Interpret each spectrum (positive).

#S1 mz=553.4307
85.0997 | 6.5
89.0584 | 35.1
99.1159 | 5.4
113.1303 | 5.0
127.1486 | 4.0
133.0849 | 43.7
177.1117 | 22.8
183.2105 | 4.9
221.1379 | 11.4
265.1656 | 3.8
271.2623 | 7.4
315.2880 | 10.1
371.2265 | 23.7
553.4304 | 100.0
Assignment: C29H61O9+; most likely C29H60O9 as [M+H]+. No structure assigned. Class: Organooxygen compounds. Elutes at 9.0 min.
Peak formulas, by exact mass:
- m/z 553.4304 C29H61O9+ precursor
- m/z 371.2265 C16H35O9+
- m/z 315.2880 C19H39O3+
- m/z 271.2623 C17H35O2+
- m/z 133.0849 C6H13O3+
- m/z 99.1159 C7H15+
- m/z 89.0584 C4H9O2+
- m/z 85.0997 C6H13+
Possible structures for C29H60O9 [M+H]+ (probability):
- 0.36 CCCCCCCCCCCCCOCCOCCOCCOCCOCCOCCOCCOCCO
- 0.05 CC(C)CCCCCCCCCCOCCOCCOCCOCCOCCOCCOCCOCCO
- 0.59 none of these

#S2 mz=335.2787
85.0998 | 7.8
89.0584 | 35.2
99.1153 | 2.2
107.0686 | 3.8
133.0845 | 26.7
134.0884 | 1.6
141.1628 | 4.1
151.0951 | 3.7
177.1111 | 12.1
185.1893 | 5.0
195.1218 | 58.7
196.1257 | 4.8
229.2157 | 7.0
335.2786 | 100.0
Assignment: Composition C18H39O5+; not identified further. Class: Organooxygen compounds. Elutes at 8.0 min.
Peak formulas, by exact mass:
- m/z 335.2786 C18H39O5+ precursor
- m/z 195.1218 C8H19O5+
- m/z 185.1893 C12H25O+
- m/z 151.0951 C6H15O4+
- m/z 141.1628 C10H21+
- m/z 107.0686 C4H11O3+
- m/z 85.0998 C6H13+

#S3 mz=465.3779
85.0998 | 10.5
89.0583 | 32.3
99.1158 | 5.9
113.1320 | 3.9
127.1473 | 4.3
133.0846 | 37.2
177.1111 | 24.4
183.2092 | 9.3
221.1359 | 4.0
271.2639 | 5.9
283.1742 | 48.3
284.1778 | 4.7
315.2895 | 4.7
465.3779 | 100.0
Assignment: C25H53O7+; most likely C25H52O7 as [M+H]+. No structure assigned. Elutes at 9.1 min.
Peak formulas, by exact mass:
- m/z 465.3779 C25H53O7+ precursor
- m/z 283.1742 C12H27O7+
- m/z 183.2092 C13H27+
- m/z 127.1473 C9H19+
- m/z 113.1320 C8H17+
- m/z 99.1158 C7H15+
- m/z 85.0998 C6H13+
Possible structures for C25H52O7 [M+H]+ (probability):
- 0.34 CCCCCCCCCCCCCOCCOCCOCCOCCOCCOCCO
- 0.13 CC(C)CCCCCCCCCCOCCOCCOCCOCCOCCOCCO
- 0.53 none of these

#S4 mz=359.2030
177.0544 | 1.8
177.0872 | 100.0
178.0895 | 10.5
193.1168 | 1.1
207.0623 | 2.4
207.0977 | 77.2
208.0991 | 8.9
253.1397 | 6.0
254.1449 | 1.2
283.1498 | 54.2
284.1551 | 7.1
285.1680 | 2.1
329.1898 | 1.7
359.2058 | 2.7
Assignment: Composition C14H27N6O5+; not identified further. Elutes at 5.3 min.
Peak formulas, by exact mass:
- m/z 283.1498 C11H19N6O3+
- m/z 253.1397 C10H17N6O2+
- m/z 177.0872 C7H9N6+
Possible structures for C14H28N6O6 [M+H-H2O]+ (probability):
- 0.30 COCN(CO)c1nc(N(COC)COC)nc(N(COC)COC)n1
- 0.70 none of these

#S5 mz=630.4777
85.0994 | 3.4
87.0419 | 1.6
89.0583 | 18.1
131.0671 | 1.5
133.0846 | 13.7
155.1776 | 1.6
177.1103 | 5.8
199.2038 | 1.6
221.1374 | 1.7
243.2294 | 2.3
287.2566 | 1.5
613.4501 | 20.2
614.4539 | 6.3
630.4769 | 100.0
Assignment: C31H68NO11+; most likely C31H64O11 as [M+NH4]+. No structure assigned. Class: Organooxygen compounds. Elutes at 8.7 min.
Peak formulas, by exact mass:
- m/z 630.4769 C31H68NO11+ precursor
- m/z 613.4501 C31H65O11+
- m/z 287.2566 C17H35O3+
- m/z 243.2294 C15H31O2+
- m/z 221.1374 C10H21O5+
- m/z 199.2038 C13H27O+
- m/z 155.1776 C11H23+
- m/z 133.0846 C6H13O3+
- m/z 89.0583 C4H9O2+
Possible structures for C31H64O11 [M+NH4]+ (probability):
- 0.48 CCCCCCCCCCCOCCOCCOCCOCCOCCOCCOCCOCCOCCOCCO
- 0.52 none of these

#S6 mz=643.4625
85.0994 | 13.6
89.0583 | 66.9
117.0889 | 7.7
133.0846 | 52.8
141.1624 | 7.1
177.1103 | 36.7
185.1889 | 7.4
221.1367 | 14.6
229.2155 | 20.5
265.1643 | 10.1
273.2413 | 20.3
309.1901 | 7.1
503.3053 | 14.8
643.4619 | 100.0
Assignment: C32H67O12+; most likely C32H66O12 as [M+H]+. No structure assigned. Class: Organooxygen compounds. Elutes at 8.2 min.
Peak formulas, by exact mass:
- m/z 643.4619 C32H67O12+ precursor
- m/z 273.2413 C16H33O3+
- m/z 229.2155 C14H29O2+
- m/z 221.1367 C10H21O5+
- m/z 185.1889 C12H25O+
- m/z 141.1624 C10H21+
- m/z 133.0846 C6H13O3+
- m/z 89.0583 C4H9O2+
Possible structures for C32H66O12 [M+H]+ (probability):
- 0.44 CCCCCCCCCCOCCOCCOCCOCCOCCOCCOCCOCCOCCOCCOCCO
- 0.04 CC(C)CCCCCCCOCCOCCOCCOCCOCCOCCOCCOCCOCCOCCOCCO
- 0.52 none of these

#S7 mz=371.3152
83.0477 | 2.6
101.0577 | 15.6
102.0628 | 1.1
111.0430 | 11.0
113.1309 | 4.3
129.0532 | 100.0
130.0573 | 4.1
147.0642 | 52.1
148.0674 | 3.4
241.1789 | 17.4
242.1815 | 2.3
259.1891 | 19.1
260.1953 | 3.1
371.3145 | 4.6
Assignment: [M+H]+ of C22H42O4. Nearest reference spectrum Di(2-ethylhexyl) adipate, CCCCC(CC)COC(=O)CCCCC(=O)OCC(CC)CCCC; the fit is partial, so an isomer is as likely. Class: Fatty Acyls. Elutes at 11.4 min.
Peak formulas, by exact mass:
- m/z 371.3145 C22H43O4+ precursor
- m/z 259.1891 C14H27O4+
- m/z 241.1789 C14H25O3+
- m/z 147.0642 C6H11O4+
- m/z 129.0532 C6H9O3+
- m/z 111.0430 C6H7O2+

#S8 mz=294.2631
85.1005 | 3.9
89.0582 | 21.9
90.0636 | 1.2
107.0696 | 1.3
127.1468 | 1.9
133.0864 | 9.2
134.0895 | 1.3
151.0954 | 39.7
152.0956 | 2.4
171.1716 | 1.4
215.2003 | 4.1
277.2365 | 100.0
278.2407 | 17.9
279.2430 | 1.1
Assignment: C15H36NO4+; most likely C15H32O4 as [M+NH4]+. No structure assigned. Class: Organooxygen compounds. Elutes at 7.5 min.
Peak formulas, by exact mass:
- m/z 277.2365 C15H33O4+
- m/z 151.0954 C6H15O4+
Possible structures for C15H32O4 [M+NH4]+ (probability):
- 0.43 2-[2-(2-nonoxyethoxy)ethoxy]ethanol, CCCCCCCCCOCCOCCOCCO
- 0.03 2-[2-[2-(6-methyloctoxy)ethoxy]ethoxy]ethanol, CCC(C)CCCCCOCCOCCOCCO
- 0.54 none of these

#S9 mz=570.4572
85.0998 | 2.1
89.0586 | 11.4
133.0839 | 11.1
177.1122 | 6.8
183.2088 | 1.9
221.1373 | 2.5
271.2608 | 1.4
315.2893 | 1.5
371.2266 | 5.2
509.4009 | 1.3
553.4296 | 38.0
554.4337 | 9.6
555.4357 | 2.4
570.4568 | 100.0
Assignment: C29H64NO9+; most likely C29H60O9 as [M+NH4]+. No structure assigned. Class: Organooxygen compounds. Elutes at 9.1 min.
Peak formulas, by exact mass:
- m/z 570.4568 C29H64NO9+ precursor
- m/z 553.4296 C29H61O9+
- m/z 371.2266 C16H35O9+
- m/z 221.1373 C10H21O5+
- m/z 183.2088 C13H27+
- m/z 89.0586 C4H9O2+
- m/z 85.0998 C6H13+
Possible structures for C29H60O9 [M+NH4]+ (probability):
- 0.33 CCCCCCCCCCCCCOCCOCCOCCOCCOCCOCCOCCOCCO
- 0.07 CC(C)CCCCCCCCCCOCCOCCOCCOCCOCCOCCOCCOCCO
- 0.60 none of these

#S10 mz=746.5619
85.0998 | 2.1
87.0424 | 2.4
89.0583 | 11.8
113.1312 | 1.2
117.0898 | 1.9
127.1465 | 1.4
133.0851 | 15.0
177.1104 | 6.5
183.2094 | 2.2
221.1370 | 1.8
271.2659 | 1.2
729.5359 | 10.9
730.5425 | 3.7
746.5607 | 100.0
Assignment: C37H80NO13+; most likely C37H76O13 as [M+NH4]+. No structure assigned. Class: Organooxygen compounds. Elutes at 9.3 min.
Peak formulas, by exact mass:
- m/z 746.5607 C37H80NO13+ precursor
- m/z 221.1370 C10H21O5+
- m/z 183.2094 C13H27+
- m/z 133.0851 C6H13O3+
- m/z 127.1465 C9H19+
- m/z 117.0898 C6H13O2+
- m/z 113.1312 C8H17+
- m/z 89.0583 C4H9O2+
- m/z 85.0998 C6H13+
Possible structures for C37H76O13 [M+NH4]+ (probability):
- 0.34 CCCCCCCCCCCCCOCCOCCOCCOCCOCCOCCOCCOCCOCCOCCOCCOCCO
- 0.06 CC(C)CCCCCCCCCCOCCOCCOCCOCCOCCOCCOCCOCCOCCOCCOCCOCCO
- 0.60 none of these

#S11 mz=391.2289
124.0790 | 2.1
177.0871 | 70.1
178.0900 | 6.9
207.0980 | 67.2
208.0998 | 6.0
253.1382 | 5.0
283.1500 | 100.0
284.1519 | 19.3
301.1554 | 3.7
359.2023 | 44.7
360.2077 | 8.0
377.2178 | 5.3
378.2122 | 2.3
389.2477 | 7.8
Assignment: Hexa(methoxymethyl)melamine, C15H30N6O6, [M+H]+, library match (level 2). SMILES COCN(COC)c1nc(N(COC)COC)nc(N(COC)COC)n1. (Organic nitrogen compounds / Organonitrogen compounds). Elutes at 5.1 min.
Peak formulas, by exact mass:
- m/z 359.2023 C14H27N6O5+
- m/z 283.1500 C13H21N3O4+•
- m/z 253.1382 C9H21N2O6+
- m/z 207.0980 C8H11N6O+
- m/z 177.0871 C7H9N6+

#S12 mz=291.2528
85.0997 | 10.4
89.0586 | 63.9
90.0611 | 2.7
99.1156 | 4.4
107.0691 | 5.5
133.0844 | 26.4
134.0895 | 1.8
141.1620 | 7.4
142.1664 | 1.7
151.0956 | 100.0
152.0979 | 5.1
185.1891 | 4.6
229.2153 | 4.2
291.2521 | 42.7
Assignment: C16H35O4+; most likely C16H34O4 as [M+H]+. No structure assigned. Class: Organooxygen compounds. Elutes at 8.0 min.
Peak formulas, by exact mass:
- m/z 291.2521 C16H35O4+ precursor
- m/z 229.2153 C14H29O2+
- m/z 185.1891 C12H25O+
- m/z 151.0956 C6H15O4+
- m/z 141.1620 C10H21+
- m/z 107.0691 C4H11O3+
- m/z 99.1156 C7H15+
- m/z 85.0997 C6H13+
Possible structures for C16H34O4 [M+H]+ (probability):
- 0.30 2-[2-(2-decoxyethoxy)ethoxy]ethanol, CCCCCCCCCCOCCOCCOCCO
- 0.16 2-[2-[2-(8-methylnonoxy)ethoxy]ethoxy]ethanol, CC(C)CCCCCCCOCCOCCOCCO
- 0.06 2-[2-[2-(7-methylnonoxy)ethoxy]ethoxy]ethanol, CCC(C)CCCCCCOCCOCCOCCO
- 0.06 2-[2-[2-(3-methylnonoxy)ethoxy]ethoxy]ethanol, CCCCCCC(C)CCOCCOCCOCCO
- 0.42 none of these

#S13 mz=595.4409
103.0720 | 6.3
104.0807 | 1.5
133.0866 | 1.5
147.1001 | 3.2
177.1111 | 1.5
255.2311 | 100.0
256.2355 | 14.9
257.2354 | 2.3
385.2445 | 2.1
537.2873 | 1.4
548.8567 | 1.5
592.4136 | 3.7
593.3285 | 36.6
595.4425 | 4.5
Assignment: Composition C31H63O10+; not identified further. This ion alone may not settle the call. Elutes at 10.1 min.
Peak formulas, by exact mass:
- m/z 595.4425 C31H63O10+ precursor
- m/z 255.2311 C16H31O2+

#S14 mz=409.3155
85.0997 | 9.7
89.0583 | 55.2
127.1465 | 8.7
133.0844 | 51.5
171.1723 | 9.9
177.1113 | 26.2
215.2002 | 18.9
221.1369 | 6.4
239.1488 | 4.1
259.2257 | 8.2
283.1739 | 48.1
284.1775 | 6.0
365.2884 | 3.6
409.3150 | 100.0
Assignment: C21H45O7+; most likely C21H44O7 as [M+H]+. No structure assigned. Class: Organooxygen compounds. Elutes at 7.6 min.
Peak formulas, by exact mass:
- m/z 409.3150 C21H45O7+ precursor
- m/z 365.2884 C19H41O6+
- m/z 283.1739 C12H27O7+
- m/z 259.2257 C15H31O3+
- m/z 221.1369 C10H21O5+
- m/z 171.1723 C11H23O+
- m/z 133.0844 C6H13O3+
- m/z 127.1465 C9H19+
- m/z 89.0583 C4H9O2+
- m/z 85.0997 C6H13+
Possible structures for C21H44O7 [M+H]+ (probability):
- 0.49 CCCCCCCCCOCCOCCOCCOCCOCCOCCO
- 0.51 none of these

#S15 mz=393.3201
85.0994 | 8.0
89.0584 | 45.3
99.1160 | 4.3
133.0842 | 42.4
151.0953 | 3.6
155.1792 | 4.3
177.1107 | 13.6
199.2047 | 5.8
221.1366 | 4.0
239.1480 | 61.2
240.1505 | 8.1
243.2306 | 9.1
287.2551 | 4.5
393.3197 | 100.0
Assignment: C21H45O6+; most likely C21H44O6 as [M+H]+. No structure assigned. Elutes at 8.5 min.
Peak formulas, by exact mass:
- m/z 393.3197 C21H45O6+ precursor
- m/z 287.2551 C17H35O3+
- m/z 243.2306 C15H31O2+
- m/z 239.1480 C10H23O6+
- m/z 199.2047 C13H27O+
- m/z 155.1792 C11H23+
- m/z 151.0953 C6H15O4+
- m/z 99.1160 C7H15+
Possible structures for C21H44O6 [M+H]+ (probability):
- 0.18 2-[2-[2-[2-(2-undecoxyethoxy)ethoxy]ethoxy]ethoxy]ethanol, CCCCCCCCCCCOCCOCCOCCOCCOCCO
- 0.12 CCCCCCCCCC(C)OCCOCCOCCOCCOCCO
- 0.70 none of these

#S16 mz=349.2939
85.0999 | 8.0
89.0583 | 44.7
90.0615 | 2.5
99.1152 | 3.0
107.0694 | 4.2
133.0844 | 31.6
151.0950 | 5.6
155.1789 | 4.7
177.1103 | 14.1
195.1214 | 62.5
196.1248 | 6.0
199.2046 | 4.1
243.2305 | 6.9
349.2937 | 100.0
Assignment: C19H41O5+; most likely C19H40O5 as [M+H]+. No structure assigned. Elutes at 8.5 min.
Peak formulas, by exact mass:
- m/z 349.2937 C19H41O5+ precursor
- m/z 243.2305 C15H31O2+
- m/z 199.2046 C13H27O+
- m/z 195.1214 C8H19O5+
- m/z 155.1789 C11H23+
- m/z 151.0950 C6H15O4+
- m/z 107.0694 C4H11O3+
- m/z 99.1152 C7H15+
- m/z 85.0999 C6H13+
Possible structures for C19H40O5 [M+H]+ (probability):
- 0.30 2-[2-[2-(2-undecoxyethoxy)ethoxy]ethoxy]ethanol, CCCCCCCCCCCOCCOCCOCCOCCO
- 0.06 2-[2-[2-[2-(3-methyldecoxy)ethoxy]ethoxy]ethoxy]ethanol, CCCCCCCC(C)CCOCCOCCOCCOCCO
- 0.05 2-[2-[2-[2-(2-methyldecoxy)ethoxy]ethoxy]ethoxy]ethanol, CCCCCCCCC(C)COCCOCCOCCOCCO
- 0.04 2-[2-[2-[2-(9-methyldecoxy)ethoxy]ethoxy]ethoxy]ethanol, CC(C)CCCCCCCCOCCOCCOCCOCCO
- 0.03 2-[2-[2-[2-(4-methyldecoxy)ethoxy]ethoxy]ethoxy]ethanol, CCCCCCC(C)CCCOCCOCCOCCOCCO
- 0.52 none of these

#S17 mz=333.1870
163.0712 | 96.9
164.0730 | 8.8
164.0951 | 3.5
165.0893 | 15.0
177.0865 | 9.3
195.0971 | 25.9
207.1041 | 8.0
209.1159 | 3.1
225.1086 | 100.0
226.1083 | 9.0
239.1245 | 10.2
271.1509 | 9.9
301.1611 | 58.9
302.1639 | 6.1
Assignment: C12H25N6O5+; most likely C12H24N6O5 as [M+H]+. No structure assigned. Elutes at 4.0 min.
Peak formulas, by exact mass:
- m/z 301.1611 C11H21N6O4+
- m/z 239.1245 C11H17N3O3+•
- m/z 225.1086 C10H15N3O3+•
- m/z 195.0971 C6H15N2O5+
- m/z 163.0712 C6H7N6+
Possible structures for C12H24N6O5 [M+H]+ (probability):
- 0.47 COCN(COC)c1nc(NCO)nc(N(COC)COC)n1
- 0.30 COCNc1nc(N(CO)COC)nc(N(COC)COC)n1
- 0.23 none of these

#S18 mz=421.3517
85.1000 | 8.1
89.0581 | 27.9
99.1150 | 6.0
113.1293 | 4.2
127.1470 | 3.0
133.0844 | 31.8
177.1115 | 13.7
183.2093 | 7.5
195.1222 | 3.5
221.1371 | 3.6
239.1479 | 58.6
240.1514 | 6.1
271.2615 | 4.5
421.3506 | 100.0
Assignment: C23H49O6+; most likely C23H48O6 as [M+H]+. No structure assigned. Class: Organooxygen compounds. Elutes at 9.1 min.
Peak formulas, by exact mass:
- m/z 421.3506 C23H49O6+ precursor
- m/z 271.2615 C17H35O2+
- m/z 239.1479 C10H23O6+
- m/z 195.1222 C8H19O5+
- m/z 183.2093 C13H27+
- m/z 127.1470 C9H19+
- m/z 85.1000 C6H13+
Possible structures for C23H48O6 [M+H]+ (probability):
- 0.46 2-[2-[2-[2-(2-tridecoxyethoxy)ethoxy]ethoxy]ethoxy]ethanol, CCCCCCCCCCCCCOCCOCCOCCOCCOCCO
- 0.04 CC(C)CC(C)CC(C)CC(C)COCCOCCOCCOCCOCCO
- 0.03 CC(C)CC(C)CCCC(C)CCOCCOCCOCCOCCOCCO
- 0.47 none of these

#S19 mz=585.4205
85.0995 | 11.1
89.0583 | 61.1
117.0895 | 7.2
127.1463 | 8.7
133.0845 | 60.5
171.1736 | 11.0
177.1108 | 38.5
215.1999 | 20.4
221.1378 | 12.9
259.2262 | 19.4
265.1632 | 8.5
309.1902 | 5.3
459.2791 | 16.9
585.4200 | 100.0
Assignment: Composition C29H61O11+; not identified further. This ion alone may not settle the call. Elutes at 7.7 min.
Peak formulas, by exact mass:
- m/z 585.4200 C29H61O11+ precursor
- m/z 265.1632 C12H25O6+
- m/z 221.1378 C10H21O5+
- m/z 215.1999 C13H27O2+
- m/z 171.1736 C11H23O+
- m/z 133.0845 C6H13O3+
- m/z 127.1463 C9H19+
- m/z 117.0895 C6H13O2+
- m/z 89.0583 C4H9O2+

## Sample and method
Instrument: maXis
Sample metadata: method: maXis; run type: blank
Data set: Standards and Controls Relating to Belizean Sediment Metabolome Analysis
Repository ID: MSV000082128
